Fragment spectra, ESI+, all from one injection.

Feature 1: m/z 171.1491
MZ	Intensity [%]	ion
55.055	8.76	C4H7+
72.045	91.36	C3H6NO+
83.086	22.95	C6H11+
89.071	100.00	C3H9N2O+
100.112	5.61	C6H14N+
127.860	2.08
141.180	1.95
142.146	2.49
171.149	90.09	C9H19N2O+ (precursor)
Interpretation: Likely formula C9H18N2O ([M+H]+, ion C9H19N2O+). Elutes at 0.1 min.
Candidates for C9H18N2O [M+H]+, with the chance of each: 3-Cyclohexyl-1,1-dimethylurea, CN(C)C(=O)NC1CCCCC1: 0.28; none of these: 0.72

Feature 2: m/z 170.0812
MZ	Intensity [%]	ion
124.076	2.39
134.060	30.49	C8H8NO+
152.070	100.00	C8H10NO2+
170.081	16.50	C8H12NO3+ (precursor)
Interpretation: C8H11NO3, seen as [M+H]+; assigned to pyridoxine, Cc1ncc(CO)c(CO)c1O. Class: Pyridines and derivatives. Elutes at 0.3 min.
Candidates for C8H11NO3 [M+H]+, with the chance of each: pyridoxine, Cc1ncc(CO)c(CO)c1O: 0.91; none of these: 0.09

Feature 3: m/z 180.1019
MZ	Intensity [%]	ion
56.050	2.88	C3H6N+
60.045	30.32	C2H6NO+
68.050	2.76	C4H6N+
69.034	4.04	C4H5O+
72.045	12.07	C3H6NO+
84.045	30.76	C4H6NO+
85.029	6.09	C4H5O2+
86.061	4.72	C4H8NO+
97.029	3.81	C5H5O2+
98.060	2.98	C5H8NO+
102.055	9.37	C4H8NO2+
103.039	2.55
114.055	3.55	C5H8NO2+
120.066	21.62
120.081	6.44	C8H10N+
122.060	2.87	C7H8NO+
126.055	5.15	C6H8NO2+
127.039	2.98
134.060	2.54	C8H8NO+
134.096	4.08	C9H12N+
137.084	18.47	C8H11NO+•
138.091	3.07	C8H12NO+
144.066	18.52
147.068	14.55	C9H9NO+•
160.076	5.73
162.076	24.63
162.091	44.73	C10H12NO+
180.102	100.00	C10H14NO2+ (precursor)
Interpretation: Likely formula C10H13NO2 ([M+H]+, ion C10H14NO2+). Elutes at 0.3 min.
Candidates for C10H13NO2 [M+H]+, with the chance of each: 2-methyl-1,2,3,4-tetrahydroquinoline-4,6-diol, CC1CC(O)c2cc(O)ccc2N1: 0.06; 1-[2-(ethylamino)-3-hydroxyphenyl]ethanone, CCNc1c(O)cccc1C(C)=O: 0.04; none of these: 0.90

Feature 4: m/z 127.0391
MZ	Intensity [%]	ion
53.039	12.29	C4H5+
55.018	7.54	C3H3O+
67.935	8.42
69.034	5.07	C4H5O+
71.050	8.53	C4H7O+
75.040	4.24
80.945	12.41
81.034	53.27	C5H5O+
81.070	6.48
83.894	4.36
99.044	7.46	C5H7O2+
99.063	3.49
109.029	100.00	C6H5O2+
116.967	46.34
127.039	79.54	C6H7O3+ (precursor)
Interpretation: Composition C6H7O3+; not identified further. Elutes at 0.1 min.

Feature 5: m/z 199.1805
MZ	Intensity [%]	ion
55.055	3.30
64.083	1.93
72.045	5.22	C3H6NO+
74.097	100.00	C4H12N+
83.086	5.92	C6H11+
100.076	24.68	C5H10NO+
173.173	1.97
188.160	2.18
193.947	2.22
194.944	9.60
199.181	19.29	C11H23N2O+ (precursor)
Interpretation: Likely formula C11H22N2O ([M+H]+, ion C11H23N2O+). Class: Organic carbonic acids and derivatives. Elutes at 0.1 min.
Candidates for C11H22N2O [M+H]+, with the chance of each: 3-cyclohexyl-1,1-diethylurea, CCN(CC)C(=O)NC1CCCCC1: 0.20; none of these: 0.80

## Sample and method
Listed for the study as a whole: Botrytis cinerea, Bacillus subtilis
MS platform: Q Exactive HF
Study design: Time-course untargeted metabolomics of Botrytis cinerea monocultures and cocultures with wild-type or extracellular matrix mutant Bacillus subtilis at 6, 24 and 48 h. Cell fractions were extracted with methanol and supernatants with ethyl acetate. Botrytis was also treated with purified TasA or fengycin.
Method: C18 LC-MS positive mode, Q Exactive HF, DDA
Data set: Botrytis-Bacillus - Interaction
